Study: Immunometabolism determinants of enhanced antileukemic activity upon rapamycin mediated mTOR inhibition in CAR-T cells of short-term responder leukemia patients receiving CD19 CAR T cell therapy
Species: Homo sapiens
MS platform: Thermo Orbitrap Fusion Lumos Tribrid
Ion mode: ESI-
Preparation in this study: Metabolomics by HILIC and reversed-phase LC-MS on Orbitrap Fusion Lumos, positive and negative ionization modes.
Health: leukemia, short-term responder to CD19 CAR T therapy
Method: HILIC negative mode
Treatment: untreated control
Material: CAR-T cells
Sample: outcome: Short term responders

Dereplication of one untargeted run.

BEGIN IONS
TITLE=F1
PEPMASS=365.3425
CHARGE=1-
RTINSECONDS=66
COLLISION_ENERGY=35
59.014 8 C2H3O2-
96.960 2
123.998 2
283.263 20 C18H35O2-
284.267 1
365.341 100 C24H45O2- (precursor)
END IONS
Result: Likely formula C24H46O2 ([M-H]-, ion C24H45O2-). Confidence 0.97.

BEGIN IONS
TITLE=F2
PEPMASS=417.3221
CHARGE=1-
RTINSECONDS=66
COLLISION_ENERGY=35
59.014 100 C2H3O2-
60.017 15
61.018 13
61.988 3
END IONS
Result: Ion formula C23H45O6-; adduct and structure open. Confidence 0.97.

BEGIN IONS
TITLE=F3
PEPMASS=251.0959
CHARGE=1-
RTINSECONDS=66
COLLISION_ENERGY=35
76.970 48 CHO2S-
79.957 66
94.981 3
120.960 100 C2HO4S-
127.112 3
251.095 16 C10H19O5S- (precursor)
END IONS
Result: Likely formula C10H20O5S ([M-H]-, ion C10H19O5S-). Class: Organic sulfonic acids and derivatives. Confidence 1.00.
Ranked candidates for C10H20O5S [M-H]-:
- 2-octoxy-2-oxoethanesulfonic acid, CCCCCCCCOC(=O)CS(=O)(=O)O 0.47
- 2-(6-methylheptoxy)-2-oxoethanesulfonic acid, CC(C)CCCCCOC(=O)CS(=O)(=O)O 0.06
- CCCCC(CC)COC(=O)CS(=O)(=O)O (in silico) 0.05
- other 0.42

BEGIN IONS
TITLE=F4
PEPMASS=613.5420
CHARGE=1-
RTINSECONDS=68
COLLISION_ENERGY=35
255.233 100 C16H31O2-
256.236 7
283.264 11 C18H35O2-
END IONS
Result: Ion formula C37H73O6-; adduct and structure open. Confidence 0.97.

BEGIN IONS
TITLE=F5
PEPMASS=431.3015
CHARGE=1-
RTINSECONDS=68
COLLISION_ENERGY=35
59.014 100 C2H3O2-
END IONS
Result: Ion formula C23H43O7-; adduct and structure open. Class: Fatty Acyls. Confidence 0.98.

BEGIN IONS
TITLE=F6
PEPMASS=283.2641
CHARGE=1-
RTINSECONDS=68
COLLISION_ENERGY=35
47.903 3
47.910 3
59.014 100 C2H3O2-
141.957 5
146.871 3
201.978 5
229.199 3
276.957 3
END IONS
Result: Likely formula C18H36O2 ([M-H]-, ion C18H35O2-). Confidence 0.95.
Ranked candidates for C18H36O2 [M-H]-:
- Palmityl acetate, CCCCCCCCCCCCCCCCOC(C)=O 0.19
- other 0.81

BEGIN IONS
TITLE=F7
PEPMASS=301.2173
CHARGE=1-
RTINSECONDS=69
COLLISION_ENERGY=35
52.914 1
57.034 2 C3H5O-
59.014 13 C2H3O2-
61.988 3
72.993 2
73.029 2 C3H5O2-
78.896 1
79.017 1
87.008 2
97.066 2 C6H9O-
119.871 1
150.988 1
152.985 2
189.909 1
211.907 1
217.072 1
257.226 1 C19H29-
301.217 100 C20H29O2- (precursor)
END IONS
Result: Ion formula C20H29O2-; adduct and structure open. Confidence 0.95.

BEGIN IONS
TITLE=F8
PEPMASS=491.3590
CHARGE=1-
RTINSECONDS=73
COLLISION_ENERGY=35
59.014 100 C2H3O2-
149.060 2
283.263 17 C18H35O2-
END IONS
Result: Precursor ion composition C26H51O8-; no structure assigned.

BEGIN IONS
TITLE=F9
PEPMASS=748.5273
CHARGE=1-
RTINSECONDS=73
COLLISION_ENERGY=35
78.959 22 O3P-
140.012 13 C2H7NO4P-
196.038 11 C5H11NO5P-
227.201 10
255.233 11
256.236 6
259.243 8 C19H31-
281.248 23
282.251 15
285.258 7 C21H33-
303.233 100 C20H31O2-
327.233 8 C22H31O2-
329.248 74 C22H33O2-
418.273 5
436.283 12 C21H43NO6P-
444.288 5
462.299 13 C23H45NO6P-
748.526 34 C43H75NO7P- (precursor)
END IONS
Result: Tentative: PE O-38:6 (C43H76NO7P, [M-H]-).

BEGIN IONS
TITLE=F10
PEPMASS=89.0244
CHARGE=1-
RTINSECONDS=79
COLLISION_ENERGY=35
41.003 18 C2HO-
41.998 2
42.009 9
43.019 100 C2H3O-
59.014 6 C2H3O2-
71.014 2
89.024 58 C3H5O3- (precursor)
END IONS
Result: Ion formula C3H5O3-; adduct and structure open. Confidence 1.00.

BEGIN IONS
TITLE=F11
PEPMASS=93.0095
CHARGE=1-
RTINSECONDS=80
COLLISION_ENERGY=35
41.998 8
64.006 59 C3N2-•
65.014 88 C3HN2-
65.998 34 C3NO-
93.009 100 C4HN2O- (precursor)
END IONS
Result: Likely formula C4H2N2O ([M-H]-, ion C4HN2O-). Confidence 0.99.
Ranked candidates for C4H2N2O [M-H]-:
- 2-(hydroxymethylidene)propanedinitrile, N#CC(C#N)=CO 0.50
- other 0.50

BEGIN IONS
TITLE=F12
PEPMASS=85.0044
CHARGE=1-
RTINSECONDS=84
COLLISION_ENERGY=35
40.006 13
41.014 8
41.998 100 CNO-
45.993 59
57.993 6 CNO2-
68.956 6
85.004 73 C2HN2O2- (precursor)
END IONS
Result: Ion formula C2HN2O2-; adduct and structure open. Confidence 0.92.
